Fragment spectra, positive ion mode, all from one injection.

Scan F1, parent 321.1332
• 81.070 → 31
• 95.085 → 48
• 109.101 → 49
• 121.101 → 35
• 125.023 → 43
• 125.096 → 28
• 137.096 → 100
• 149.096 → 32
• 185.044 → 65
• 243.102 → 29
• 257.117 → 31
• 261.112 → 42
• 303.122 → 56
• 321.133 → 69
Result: The ion is C17H21O6+. RT = 4.0 min.
Peaks: 81.070 C6H9+ | 95.085 C7H11+ | 109.101 C8H13+ | 125.023 C6H5O3+ | 125.096 C8H13O+ | 137.096 C9H13O+ | 149.096 C10H13O+ | 185.044 C8H9O5+ | 243.102 C15H15O3+ (loss of C2H6O3) | 257.117 C16H17O3+ (loss of CH2O2 + H2O) | 261.112 C15H17O4+ (loss of C2H4O2) | 303.122 C17H19O5+ (loss of H2O) | 321.133 precursor

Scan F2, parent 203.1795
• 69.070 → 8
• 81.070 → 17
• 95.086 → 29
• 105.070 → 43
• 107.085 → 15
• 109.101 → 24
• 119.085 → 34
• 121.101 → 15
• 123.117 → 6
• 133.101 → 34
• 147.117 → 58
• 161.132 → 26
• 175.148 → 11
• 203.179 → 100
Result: The ion is C15H23+. RT = 4.0 min.
Peaks: 69.070 C5H9+ | 81.070 C6H9+ | 95.086 C7H11+ | 105.070 C8H9+ (loss of C7H14) | 107.085 C8H11+ (loss of C7H12) | 109.101 C8H13+ (loss of C7H10) | 119.085 C9H11+ (loss of C6H12) | 123.117 C9H15+ (loss of C6H8) | 133.101 C10H13+ (loss of C5H10) | 147.117 C11H15+ (loss of C4H8) | 161.132 C12H17+ (loss of C3H6) | 175.148 C13H19+ (loss of C2H4) | 203.179 precursor

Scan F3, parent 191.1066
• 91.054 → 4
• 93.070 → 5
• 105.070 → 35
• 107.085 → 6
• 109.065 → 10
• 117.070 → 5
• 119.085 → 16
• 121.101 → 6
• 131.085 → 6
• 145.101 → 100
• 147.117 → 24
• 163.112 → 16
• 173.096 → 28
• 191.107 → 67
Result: The ion is C12H15O2+. RT = 4.0 min.
Peaks: 91.054 C7H7+ | 93.070 C7H9+ (loss of C5H6O2) | 105.070 C8H9+ (loss of C4H6O2) | 107.085 C8H11+ (loss of C4H4O2) | 109.065 C7H9O+ (loss of C5H6O) | 117.070 C9H9+ (loss of C3H6O2) | 119.085 C9H11+ (loss of C3H4O2) | 131.085 C10H11+ (loss of C2H4O2) | 145.101 C11H13+ (loss of CH2O2) | 147.117 C11H15+ (loss of CO2) | 163.112 C11H15O+ (loss of CO) | 173.096 C12H13O+ (loss of H2O) | 191.107 precursor

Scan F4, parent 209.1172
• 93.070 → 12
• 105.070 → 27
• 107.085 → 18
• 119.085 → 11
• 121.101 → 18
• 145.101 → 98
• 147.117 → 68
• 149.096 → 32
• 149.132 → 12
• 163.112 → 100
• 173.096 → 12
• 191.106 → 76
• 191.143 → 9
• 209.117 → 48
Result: The ion is C12H17O3+. RT = 4.0 min.
Peaks: 93.070 C7H9+ | 105.070 C8H9+ | 107.085 C8H11+ | 119.085 C9H11+ (loss of C3H6O3) | 145.101 C11H13+ (loss of CH2O2 + H2O) | 147.117 C11H15+ (loss of CH2O3) | 149.096 C10H13O+ (loss of C2H4O2) | 163.112 C11H15O+ (loss of CH2O2) | 173.096 C12H13O+ (loss of 2 H2O) | 191.106 C12H15O2+ (loss of H2O) | 209.117 precursor

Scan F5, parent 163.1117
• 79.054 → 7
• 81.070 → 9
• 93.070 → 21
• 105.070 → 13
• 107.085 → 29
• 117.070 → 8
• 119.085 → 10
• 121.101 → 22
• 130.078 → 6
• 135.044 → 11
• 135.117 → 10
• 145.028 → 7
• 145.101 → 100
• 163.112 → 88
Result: The ion is C11H15O+. RT = 4.0 min.
Peaks: 79.054 C6H7+ (loss of C5H8O) | 81.070 C6H9+ (loss of C5H6O) | 93.070 C7H9+ (loss of C4H6O) | 105.070 C8H9+ (loss of C3H6O) | 107.085 C8H11+ (loss of C3H4O) | 117.070 C9H9+ (loss of C2H6O) | 119.085 C9H11+ (loss of C2H4O) | 135.117 C10H15+ (loss of CO) | 145.101 C11H13+ (loss of H2O) | 163.112 precursor

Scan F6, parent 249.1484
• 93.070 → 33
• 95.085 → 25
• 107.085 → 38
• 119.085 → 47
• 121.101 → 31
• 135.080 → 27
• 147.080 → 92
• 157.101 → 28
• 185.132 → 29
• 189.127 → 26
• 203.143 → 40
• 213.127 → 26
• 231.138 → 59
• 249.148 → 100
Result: C15H21O3+; most likely C15H20O3 as [M+H]+. No structure assigned. RT = 4.1 min.
Peaks: 93.070 C7H9+ | 95.085 C7H11+ | 107.085 C8H11+ | 119.085 C9H11+ | 135.080 C9H11O+ | 147.080 C10H11O+ | 157.101 C12H13+ (loss of C3H8O3) | 185.132 C14H17+ (loss of CH2O2 + H2O) | 189.127 C13H17O+ (loss of C2H4O2) | 203.143 C14H19O+ (loss of CH2O2) | 213.127 C15H17O+ (loss of 2 H2O) | 231.138 C15H19O2+ (loss of H2O) | 249.148 precursor

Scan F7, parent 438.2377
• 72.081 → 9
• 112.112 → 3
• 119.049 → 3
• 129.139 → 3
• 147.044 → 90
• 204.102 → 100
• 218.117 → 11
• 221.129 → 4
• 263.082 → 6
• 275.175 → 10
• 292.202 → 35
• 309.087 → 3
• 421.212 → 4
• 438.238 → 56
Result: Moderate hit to Dicoumaroyl Spermidine, O=C(C=Cc1ccc(O)cc1)NCCCCNCCCNC(=O)C=Cc1ccc(O)cc1; C25H31N3O4 as [M+H]+. The formula is firmer than the structure. (Benzene and substituted derivatives). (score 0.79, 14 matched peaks). RT = 4.1 min.
Peaks: 72.081 C4H10N+ | 119.049 C8H7O+ | 129.139 C7H17N2+ | 147.044 C9H7O2+ | 204.102 C12H14NO2+ | 221.129 C12H17N2O2+ | 275.175 C16H23N2O2+ | 292.202 C16H26N3O2+ | 421.212 C25H29N2O4+ (loss of NH3) | 438.238 precursor

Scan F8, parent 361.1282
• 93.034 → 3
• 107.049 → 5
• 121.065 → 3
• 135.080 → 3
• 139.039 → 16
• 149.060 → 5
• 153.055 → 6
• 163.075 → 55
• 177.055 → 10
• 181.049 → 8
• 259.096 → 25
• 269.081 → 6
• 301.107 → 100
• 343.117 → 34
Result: C19H21O7+; most likely C19H20O7 as [M+H]+. No structure assigned. RT = 4.1 min.
Peaks: 107.049 C7H7O+ | 139.039 C7H7O3+ | 149.060 C9H9O2+ | 153.055 C8H9O3+ | 163.075 C10H11O2+ | 177.055 C10H9O3+ | 181.049 C9H9O4+ | 259.096 C15H15O4+ | 269.081 C16H13O4+ (loss of C3H8O3) | 301.107 C17H17O5+ (loss of C2H4O2) | 343.117 C19H19O6+ (loss of H2O)

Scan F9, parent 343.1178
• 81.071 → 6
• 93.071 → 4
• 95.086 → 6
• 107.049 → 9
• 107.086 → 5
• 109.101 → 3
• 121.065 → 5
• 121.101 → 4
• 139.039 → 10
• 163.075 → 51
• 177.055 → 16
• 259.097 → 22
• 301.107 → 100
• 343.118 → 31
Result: Ion formula probably C19H19O6+. RT = 4.1 min.
Peaks: 95.086 C7H11+ | 107.049 C7H7O+ | 107.086 C8H11+ | 121.065 C8H9O+ | 139.039 C7H7O3+ | 163.075 C10H11O2+ | 177.055 C10H9O3+ | 259.097 C15H15O4+ (loss of C4H4O2) | 301.107 C17H17O5+ (loss of C2H2O) | 343.118 precursor

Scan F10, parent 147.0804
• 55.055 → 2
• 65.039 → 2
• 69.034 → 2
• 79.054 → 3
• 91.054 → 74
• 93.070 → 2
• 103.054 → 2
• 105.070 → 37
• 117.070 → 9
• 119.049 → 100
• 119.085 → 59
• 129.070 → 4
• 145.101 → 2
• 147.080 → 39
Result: The ion is C10H11O+. Likely class: Benzene and substituted derivatives. May be an in-source fragment of F6. RT = 4.1 min.
Peaks: 91.054 C7H7+ (loss of C3H4O) | 105.070 C8H9+ (loss of C2H2O) | 117.070 C9H9+ (loss of CH2O) | 119.049 C8H7O+ (loss of C2H4) | 119.085 C9H11+ (loss of CO) | 147.080 precursor

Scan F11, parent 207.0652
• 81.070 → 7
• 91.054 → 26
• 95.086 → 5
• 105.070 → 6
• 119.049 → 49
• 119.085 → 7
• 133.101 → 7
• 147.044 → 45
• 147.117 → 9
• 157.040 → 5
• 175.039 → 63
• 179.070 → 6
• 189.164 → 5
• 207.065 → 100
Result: The ion is C11H11O4+. Likely class: Cinnamic acids and derivatives. RT = 4.1 min.
Peaks: 91.054 C7H7+ | 105.070 C8H9+ | 119.049 C8H7O+ (loss of C3H4O3) | 119.085 C9H11+ (loss of C2O4) | 147.044 C9H7O2+ (loss of C2H4O2) | 175.039 C10H7O3+ (loss of CH4O) | 179.070 C10H11O3+ (loss of CO) | 207.065 precursor

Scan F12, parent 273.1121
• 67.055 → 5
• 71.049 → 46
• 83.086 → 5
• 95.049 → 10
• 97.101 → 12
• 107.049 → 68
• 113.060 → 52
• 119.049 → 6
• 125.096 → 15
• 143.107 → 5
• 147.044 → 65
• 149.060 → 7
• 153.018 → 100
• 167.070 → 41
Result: The ion is C16H17O4+. RT = 4.1 min.
Peaks: 67.055 C5H7+ | 71.049 C4H7O+ | 83.086 C6H11+ | 95.049 C6H7O+ | 107.049 C7H7O+ | 113.060 C6H9O2+ | 119.049 C8H7O+ | 125.096 C8H13O+ | 147.044 C9H7O2+ | 149.060 C9H9O2+ | 153.018 C7H5O4+ | 167.070 C9H11O3+

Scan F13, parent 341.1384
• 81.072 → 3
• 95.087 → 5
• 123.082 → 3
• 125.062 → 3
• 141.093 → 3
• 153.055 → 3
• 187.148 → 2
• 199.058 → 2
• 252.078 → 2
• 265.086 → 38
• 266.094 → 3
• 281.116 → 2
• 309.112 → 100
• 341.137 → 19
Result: The ion is C20H21O5+. RT = 4.2 min.
Peaks: 265.086 C17H13O3+ (loss of C3H8O2) | 309.112 C19H17O4+ (loss of CH4O) | 341.137 precursor

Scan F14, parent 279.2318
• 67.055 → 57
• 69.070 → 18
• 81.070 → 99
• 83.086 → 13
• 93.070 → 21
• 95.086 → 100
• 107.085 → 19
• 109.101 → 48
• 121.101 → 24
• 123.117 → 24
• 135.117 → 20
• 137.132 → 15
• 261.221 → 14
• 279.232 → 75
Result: The ion is C18H31O2+. Likely class: Fatty Acyls. RT = 4.2 min.
Peaks: 67.055 C5H7+ | 69.070 C5H9+ | 81.070 C6H9+ | 83.086 C6H11+ | 93.070 C7H9+ | 95.086 C7H11+ | 107.085 C8H11+ | 109.101 C8H13+ | 123.117 C9H15+ | 135.117 C10H15+ | 137.132 C10H17+ | 261.221 C18H29O+ (loss of H2O) | 279.232 precursor

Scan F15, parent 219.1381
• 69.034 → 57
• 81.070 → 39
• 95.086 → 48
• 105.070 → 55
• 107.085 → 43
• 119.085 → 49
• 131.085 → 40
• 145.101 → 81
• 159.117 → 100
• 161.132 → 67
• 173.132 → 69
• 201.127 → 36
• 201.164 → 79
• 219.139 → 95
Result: The ion is C14H19O2+. RT = 4.2 min.
Peaks: 69.034 C4H5O+ | 81.070 C6H9+ | 95.086 C7H11+ | 105.070 C8H9+ | 107.085 C8H11+ | 119.085 C9H11+ | 131.085 C10H11+ (loss of C4H8O2) | 145.101 C11H13+ (loss of C3H6O2) | 159.117 C12H15+ (loss of C2H4O2) | 161.132 C12H17+ (loss of C2H2O2) | 173.132 C13H17+ (loss of CH2O2) | 201.127 C14H17O+ (loss of H2O) | 219.139 precursor

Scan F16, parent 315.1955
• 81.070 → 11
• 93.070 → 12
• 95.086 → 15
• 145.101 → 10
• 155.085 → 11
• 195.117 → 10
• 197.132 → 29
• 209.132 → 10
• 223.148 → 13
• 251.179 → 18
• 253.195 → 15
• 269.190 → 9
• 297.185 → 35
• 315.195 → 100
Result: The ion is C20H27O3+. RT = 4.2 min.
Peaks: 81.070 C6H9+ | 93.070 C7H9+ | 95.086 C7H11+ | 145.101 C11H13+ | 155.085 C12H11+ | 195.117 C15H15+ | 197.132 C15H17+ | 209.132 C16H17+ | 223.148 C17H19+ (loss of C3H8O3) | 251.179 C19H23+ (loss of CH2O2 + H2O) | 253.195 C19H25+ (loss of CH2O3) | 269.190 C19H25O+ (loss of CH2O2) | 297.185 C20H25O2+ (loss of H2O) | 315.195 precursor

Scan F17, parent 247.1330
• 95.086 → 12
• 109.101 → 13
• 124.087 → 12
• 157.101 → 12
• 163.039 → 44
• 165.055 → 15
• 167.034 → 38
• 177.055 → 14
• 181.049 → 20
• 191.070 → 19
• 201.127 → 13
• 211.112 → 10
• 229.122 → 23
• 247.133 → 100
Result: The ion is C15H19O3+. RT = 4.2 min.
Peaks: 95.086 C7H11+ | 109.101 C8H13+ | 157.101 C12H13+ (loss of C3H6O3) | 163.039 C9H7O3+ (loss of C6H12) | 165.055 C9H9O3+ (loss of C6H10) | 177.055 C10H9O3+ (loss of C5H10) | 191.070 C11H11O3+ (loss of C4H8) | 201.127 C14H17O+ (loss of CH2O2) | 211.112 C15H15O+ (loss of 2 H2O) | 229.122 C15H17O2+ (loss of H2O) | 247.133 precursor

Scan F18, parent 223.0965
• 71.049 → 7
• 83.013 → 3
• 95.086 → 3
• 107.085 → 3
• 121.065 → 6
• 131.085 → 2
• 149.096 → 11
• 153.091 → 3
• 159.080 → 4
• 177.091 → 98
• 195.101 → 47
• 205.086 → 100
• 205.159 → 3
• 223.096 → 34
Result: C12H15O4+; most likely C12H14O4 as [M+H]+. No structure assigned. RT = 4.2 min.
Peaks: 71.049 C4H7O+ | 121.065 C8H9O+ | 149.096 C10H13O+ (loss of C2H2O3) | 177.091 C11H13O2+ (loss of CH2O2) | 195.101 C11H15O3+ (loss of CO) | 205.086 C12H13O3+ (loss of H2O) | 223.096 precursor

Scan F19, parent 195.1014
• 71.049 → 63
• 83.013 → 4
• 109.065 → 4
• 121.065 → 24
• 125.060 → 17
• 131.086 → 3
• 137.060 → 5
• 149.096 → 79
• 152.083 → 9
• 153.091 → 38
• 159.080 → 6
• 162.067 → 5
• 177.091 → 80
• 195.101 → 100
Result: The ion is C11H15O3+. RT = 4.2 min.
Peaks: 71.049 C4H7O+ | 83.013 C4H3O2+ | 109.065 C7H9O+ (loss of C4H6O2) | 121.065 C8H9O+ (loss of C3H6O2) | 125.060 C7H9O2+ (loss of C4H6O) | 131.086 C10H11+ (loss of CH2O2 + H2O) | 137.060 C8H9O2+ (loss of C3H6O) | 149.096 C10H13O+ (loss of CH2O2) | 152.083 C9H12O2+• | 153.091 C9H13O2+ (loss of C2H2O) | 159.080 C11H11O+ (loss of 2 H2O) | 177.091 C11H13O2+ (loss of H2O) | 195.101 precursor

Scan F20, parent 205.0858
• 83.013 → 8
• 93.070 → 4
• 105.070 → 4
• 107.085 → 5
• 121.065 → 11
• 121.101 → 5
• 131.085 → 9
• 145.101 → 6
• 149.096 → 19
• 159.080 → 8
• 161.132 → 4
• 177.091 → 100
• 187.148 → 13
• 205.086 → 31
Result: The ion is C12H13O3+. RT = 4.2 min.
Peaks: 83.013 C4H3O2+ | 93.070 C7H9+ | 107.085 C8H11+ (loss of C4H2O3) | 121.065 C8H9O+ (loss of C4H4O2) | 131.085 C10H11+ (loss of C2H2O3) | 149.096 C10H13O+ (loss of C2O2) | 159.080 C11H11O+ (loss of CH2O2) | 177.091 C11H13O2+ (loss of CO) | 205.086 precursor

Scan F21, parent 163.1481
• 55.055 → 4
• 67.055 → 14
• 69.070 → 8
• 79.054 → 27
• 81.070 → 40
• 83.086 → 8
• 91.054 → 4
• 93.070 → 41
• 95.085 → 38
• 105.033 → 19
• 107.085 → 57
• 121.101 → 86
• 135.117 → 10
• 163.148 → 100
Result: The ion is C12H19+. RT = 4.2 min.
Peaks: 55.055 C4H7+ | 67.055 C5H7+ (loss of C7H12) | 69.070 C5H9+ (loss of C7H10) | 79.054 C6H7+ (loss of C6H12) | 81.070 C6H9+ (loss of C6H10) | 83.086 C6H11+ (loss of C6H8) | 91.054 C7H7+ (loss of C5H12) | 93.070 C7H9+ (loss of C5H10) | 95.085 C7H11+ (loss of C5H8) | 107.085 C8H11+ (loss of C4H8) | 135.117 C10H15+ (loss of C2H4) | 163.148 precursor

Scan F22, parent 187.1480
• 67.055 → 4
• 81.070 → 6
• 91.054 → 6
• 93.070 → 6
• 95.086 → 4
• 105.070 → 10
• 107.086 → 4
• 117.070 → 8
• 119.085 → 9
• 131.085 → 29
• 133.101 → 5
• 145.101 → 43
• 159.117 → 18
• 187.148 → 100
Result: The ion is C14H19+. RT = 4.3 min.
Peaks: 67.055 C5H7+ | 81.070 C6H9+ | 91.054 C7H7+ (loss of C7H12) | 93.070 C7H9+ (loss of C7H10) | 95.086 C7H11+ (loss of C7H8) | 105.070 C8H9+ (loss of C6H10) | 107.086 C8H11+ (loss of C6H8) | 117.070 C9H9+ (loss of C5H10) | 119.085 C9H11+ (loss of C5H8) | 131.085 C10H11+ (loss of C4H8) | 133.101 C10H13+ (loss of C4H6) | 145.101 C11H13+ (loss of C3H6) | 159.117 C12H15+ (loss of C2H4) | 187.148 precursor

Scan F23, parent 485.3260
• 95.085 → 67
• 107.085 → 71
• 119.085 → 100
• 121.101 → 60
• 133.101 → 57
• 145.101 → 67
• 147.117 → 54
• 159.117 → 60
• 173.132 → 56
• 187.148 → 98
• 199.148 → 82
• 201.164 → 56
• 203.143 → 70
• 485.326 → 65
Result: Level 3: related to the [M+H-H2O]+ ion of Asiatic Acid, CC1CCC2(C(=O)O)CCC3(C)C(=CCC4C5(C)CC(O)C(O)C(C)(CO)C5CCC43C)C2C1C, with +O -H2 (+13.9793 Da). 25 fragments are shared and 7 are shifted. That gives C30H45O5+. The formula is firmer than the structure. RT = 4.3 min.
Peaks: 95.085 C7H11+ | 107.085 C8H11+ | 119.085 C9H11+ | 133.101 C10H13+ | 145.101 C11H13+ | 147.117 C11H15+ | 159.117 C12H15+ | 173.132 C13H17+ | 187.148 C14H19+ | 199.148 C15H19+ | 201.164 C15H21+ | 203.143 C14H19O+ | 485.326 precursor

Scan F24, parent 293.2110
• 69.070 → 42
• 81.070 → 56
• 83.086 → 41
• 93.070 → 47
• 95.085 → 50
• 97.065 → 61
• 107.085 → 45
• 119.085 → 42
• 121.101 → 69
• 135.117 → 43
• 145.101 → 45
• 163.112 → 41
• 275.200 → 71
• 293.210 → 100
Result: The ion is C18H29O3+. Likely class: Fatty Acyls. RT = 4.3 min.
Peaks: 69.070 C5H9+ | 81.070 C6H9+ | 83.086 C6H11+ | 93.070 C7H9+ | 95.085 C7H11+ | 97.065 C6H9O+ | 107.085 C8H11+ | 119.085 C9H11+ | 135.117 C10H15+ | 145.101 C11H13+ | 163.112 C11H15O+ | 275.200 C18H27O2+ (loss of H2O) | 293.210 precursor

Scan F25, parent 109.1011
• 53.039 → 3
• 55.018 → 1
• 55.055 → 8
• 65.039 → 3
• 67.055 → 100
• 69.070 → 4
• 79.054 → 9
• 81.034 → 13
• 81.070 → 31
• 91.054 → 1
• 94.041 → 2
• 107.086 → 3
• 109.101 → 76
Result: The ion is C8H13+. Possibly formed in the source. RT = 4.3 min.
Peaks: 55.055 C4H7+ (loss of C4H6) | 67.055 C5H7+ (loss of C3H6) | 79.054 C6H7+ (loss of C2H6) | 81.070 C6H9+ (loss of C2H4) | 109.101 precursor

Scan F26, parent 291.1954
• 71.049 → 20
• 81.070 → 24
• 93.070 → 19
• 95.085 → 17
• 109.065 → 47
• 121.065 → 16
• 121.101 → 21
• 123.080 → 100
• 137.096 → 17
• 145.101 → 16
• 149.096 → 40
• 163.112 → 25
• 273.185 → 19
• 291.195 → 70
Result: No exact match. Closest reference: FA 18:3;O2 ([M+H-H2O]+ 293.2111), shifted by -2.0157 (-H2). 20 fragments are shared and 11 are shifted. Ion formula C18H27O3+. The formula is firmer than the structure. RT = 4.3 min.
Peaks: 71.049 C4H7O+ | 81.070 C6H9+ | 93.070 C7H9+ | 95.085 C7H11+ | 109.065 C7H9O+ | 121.065 C8H9O+ | 123.080 C8H11O+ | 137.096 C9H13O+ | 145.101 C11H13+ | 149.096 C10H13O+ | 163.112 C11H15O+ | 273.185 C18H25O2+ (loss of H2O) | 291.195 precursor

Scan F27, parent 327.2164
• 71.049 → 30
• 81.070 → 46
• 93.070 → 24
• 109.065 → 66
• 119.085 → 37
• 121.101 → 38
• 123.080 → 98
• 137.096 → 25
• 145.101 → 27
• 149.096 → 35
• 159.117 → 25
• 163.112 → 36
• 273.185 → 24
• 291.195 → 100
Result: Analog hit: FA 18:2;O3 | [M+H-H2O]+ | delta +15.9949 | +O. 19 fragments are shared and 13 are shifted. Ion formula C18H31O5+. The link is tentative. RT = 4.3 min.
Peaks: 71.049 C4H7O+ | 81.070 C6H9+ | 93.070 C7H9+ | 109.065 C7H9O+ | 119.085 C9H11+ | 123.080 C8H11O+ | 137.096 C9H13O+ | 145.101 C11H13+ | 149.096 C10H13O+ | 159.117 C12H15+ | 163.112 C11H15O+ | 273.185 C18H25O2+ (loss of 3 H2O) | 291.195 C18H27O3+ (loss of 2 H2O)

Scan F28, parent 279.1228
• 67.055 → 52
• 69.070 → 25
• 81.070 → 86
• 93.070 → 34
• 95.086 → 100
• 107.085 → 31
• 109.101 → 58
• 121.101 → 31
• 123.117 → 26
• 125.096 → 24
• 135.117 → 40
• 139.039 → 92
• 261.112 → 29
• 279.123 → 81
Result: The ion is C15H19O5+. RT = 4.4 min.
Peaks: 67.055 C5H7+ | 69.070 C5H9+ | 81.070 C6H9+ | 93.070 C7H9+ | 95.086 C7H11+ | 107.085 C8H11+ | 109.101 C8H13+ | 123.117 C9H15+ | 125.096 C8H13O+ | 135.117 C10H15+ | 139.039 C7H7O3+ | 261.112 C15H17O4+ (loss of H2O) | 279.123 precursor

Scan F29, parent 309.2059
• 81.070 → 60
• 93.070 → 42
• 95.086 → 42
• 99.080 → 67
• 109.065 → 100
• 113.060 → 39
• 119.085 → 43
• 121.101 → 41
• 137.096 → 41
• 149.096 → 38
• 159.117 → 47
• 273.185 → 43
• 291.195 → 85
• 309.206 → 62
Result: The ion is C18H29O4+. RT = 4.4 min.
Peaks: 81.070 C6H9+ | 93.070 C7H9+ | 95.086 C7H11+ | 99.080 C6H11O+ | 109.065 C7H9O+ | 113.060 C6H9O2+ | 119.085 C9H11+ | 137.096 C9H13O+ | 149.096 C10H13O+ | 159.117 C12H15+ | 273.185 C18H25O2+ (loss of 2 H2O) | 291.195 C18H27O3+ (loss of H2O) | 309.206 precursor

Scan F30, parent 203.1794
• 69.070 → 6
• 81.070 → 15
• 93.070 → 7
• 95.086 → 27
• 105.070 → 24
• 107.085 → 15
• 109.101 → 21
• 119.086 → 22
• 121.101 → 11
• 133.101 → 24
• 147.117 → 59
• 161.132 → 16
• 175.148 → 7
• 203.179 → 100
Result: The ion is C15H23+. RT = 4.4 min.
Peaks: 69.070 C5H9+ | 81.070 C6H9+ | 93.070 C7H9+ | 95.086 C7H11+ | 105.070 C8H9+ (loss of C7H14) | 107.085 C8H11+ (loss of C7H12) | 109.101 C8H13+ (loss of C7H10) | 119.086 C9H11+ (loss of C6H12) | 133.101 C10H13+ (loss of C5H10) | 147.117 C11H15+ (loss of C4H8) | 161.132 C12H17+ (loss of C3H6) | 175.148 C13H19+ (loss of C2H4) | 203.179 precursor

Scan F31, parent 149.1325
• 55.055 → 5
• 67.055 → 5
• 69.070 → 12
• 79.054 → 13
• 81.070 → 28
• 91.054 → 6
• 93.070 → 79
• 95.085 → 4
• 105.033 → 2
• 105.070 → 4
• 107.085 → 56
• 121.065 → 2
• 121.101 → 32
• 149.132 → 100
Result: The ion is C11H17+. RT = 4.4 min.
Peaks: 55.055 C4H7+ (loss of C7H10) | 67.055 C5H7+ (loss of C6H10) | 69.070 C5H9+ (loss of C6H8) | 79.054 C6H7+ (loss of C5H10) | 81.070 C6H9+ (loss of C5H8) | 91.054 C7H7+ (loss of C4H10) | 93.070 C7H9+ (loss of C4H8) | 95.085 C7H11+ (loss of C4H6) | 105.070 C8H9+ (loss of C3H8) | 107.085 C8H11+ (loss of C3H6) | 149.132 precursor

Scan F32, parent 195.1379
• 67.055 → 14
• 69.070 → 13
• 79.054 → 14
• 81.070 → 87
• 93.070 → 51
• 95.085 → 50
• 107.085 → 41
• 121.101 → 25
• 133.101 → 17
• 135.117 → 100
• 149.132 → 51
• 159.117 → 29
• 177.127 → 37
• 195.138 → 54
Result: The ion is C12H19O2+. RT = 4.4 min.
Peaks: 67.055 C5H7+ | 69.070 C5H9+ | 79.054 C6H7+ | 81.070 C6H9+ | 93.070 C7H9+ | 95.085 C7H11+ | 107.085 C8H11+ (loss of C4H8O2) | 133.101 C10H13+ (loss of C2H6O2) | 135.117 C10H15+ (loss of C2H4O2) | 149.132 C11H17+ (loss of CH2O2) | 159.117 C12H15+ (loss of 2 H2O) | 177.127 C12H17O+ (loss of H2O) | 195.138 precursor

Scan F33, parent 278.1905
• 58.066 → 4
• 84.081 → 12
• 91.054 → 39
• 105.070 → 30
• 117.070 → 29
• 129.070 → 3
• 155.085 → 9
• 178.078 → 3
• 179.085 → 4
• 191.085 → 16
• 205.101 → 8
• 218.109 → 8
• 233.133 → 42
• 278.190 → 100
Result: Neutral formula C20H23N ([M+H]+); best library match Amitriptyline, SMILES CN(C)CCC=C1c2ccccc2CCc2ccccc21. No standard was run, so an isomer is possible. RT = 4.4 min.
Peaks: 58.066 C3H8N+ dimethyliminium | 84.081 C5H10N+ | 91.054 C7H7+ benzyl/tropylium | 105.070 C8H9+ | 117.070 C9H9+ | 129.070 C10H9+ | 155.085 C12H11+ | 179.085 C14H11+ (loss of C6H13N) | 191.085 C15H11+ (loss of C5H13N) | 205.101 C16H13+ (*C=C1c2ccccc2CCc2ccccc21) | 218.109 C17H14+• | 233.133 C18H17+ (loss of C2H7N) | 278.190 precursor

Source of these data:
Source given for the study: environmental samples
Instrument: Q Exactive
Study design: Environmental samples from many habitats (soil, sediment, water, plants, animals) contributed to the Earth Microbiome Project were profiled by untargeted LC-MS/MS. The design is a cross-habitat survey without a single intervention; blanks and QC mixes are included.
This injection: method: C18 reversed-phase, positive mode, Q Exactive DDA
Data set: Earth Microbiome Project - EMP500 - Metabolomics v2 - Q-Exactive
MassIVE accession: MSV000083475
